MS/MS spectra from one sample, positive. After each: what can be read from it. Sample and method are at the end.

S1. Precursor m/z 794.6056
125.0019 <62>
146.9811 <53> <C2H5NaO4P+>
184.0752 <999>
185.0794 <96>
603.5488 <71>
604.5314 <56>
782.5704 <125>
790.5712 <53>
791.5807 <76>
792.6000 <224>
794.6071 <91>
Result: Composition C44H86NNaO7P+; not identified further. Class: Glycerophospholipids. This ion alone may not settle the call. Confidence 0.97. RT 991 s.

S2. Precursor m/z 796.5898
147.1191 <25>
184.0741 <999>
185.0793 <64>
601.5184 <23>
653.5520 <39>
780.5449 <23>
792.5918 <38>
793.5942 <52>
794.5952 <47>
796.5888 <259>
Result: Composition C45H83NO8P+; not identified further. Class: Glycerophospholipids. Confidence 0.99. RT 689 s.

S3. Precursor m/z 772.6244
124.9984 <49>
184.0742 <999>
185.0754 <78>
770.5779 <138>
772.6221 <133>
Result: C44H87NO7P+; most likely C44H86NO7P as [M+H]+. No structure assigned. Class: Glycerophospholipids. Confidence 0.94. RT 992 s.

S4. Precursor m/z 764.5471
111.1182 <32>
125.0005 <131>
135.1165 <41> <C10H15+>
184.0743 <999>
185.0753 <84>
311.2602 <277> <C19H35O3+>
312.2632 <68>
313.2707 <137> <C19H37O3+>
314.2789 <63>
337.2721 <119> <C21H37O3+>
338.2786 <46> <C17H41NO3P+>
339.2880 <195> <C21H39O3+>
340.2856 <40> <C20H38NO3+>
573.4901 <166> <C37H65O4+ (C3H14NO6P lost)>
574.4962 <122> <C33H69NO4P+ (C7H10O6 lost)>
577.5220 <57> <C37H69O4+ (C3H10NO6P lost)>
760.5859 <49>
761.5810 <40>
762.5856 <48>
764.5503 <39> <C40H79NO10P+ (precursor)>
Result: Composition C40H79NO10P+; not identified further. Class: Glycerophospholipids. Confidence 0.98. RT 739 s.

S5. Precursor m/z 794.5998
146.9825 <155>
184.0732 <999>
185.0745 <84>
265.2563 <68>
603.5416 <59>
604.5134 <61>
605.5522 <86>
606.5516 <71>
607.5391 <63>
651.5284 <55>
729.5180 <63>
732.5507 <149>
733.5660 <96>
734.5453 <58> <C41H78NNaO6P+ (C3H8O lost)>
754.5311 <78>
791.5666 <72>
792.5877 <181>
794.6054 <282> <C44H86NNaO7P+ (precursor)>
Result: Composition C44H86NNaO7P+; not identified further. Class: Glycerophospholipids. This ion alone may not settle the call. Confidence 0.97. RT 1026 s.

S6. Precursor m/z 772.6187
104.1078 <43> <C5H14NO+>
125.0018 <46>
146.9818 <93>
184.0740 <999>
185.0750 <161>
571.4783 <48>
732.5562 <55>
754.5394 <80>
755.5399 <43>
758.5763 <38>
769.5984 <51>
770.5056 <129>
770.5868 <101>
772.6198 <213> <C44H87NO7P+ (precursor)>
Result: C44H87NO7P+; most likely C44H86NO7P as [M+H]+. No structure assigned. Class: Glycerophospholipids. Confidence 1.00. RT 1026 s.

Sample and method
Species: Homo sapiens
Mass spectrometer: maXis
Run details: material: lung tissue; clinical group: cystic fibrosis; extract: ethyl acetate:methanol:water 2:2:1
Project: Cystic Fibrosis Human lung tissue
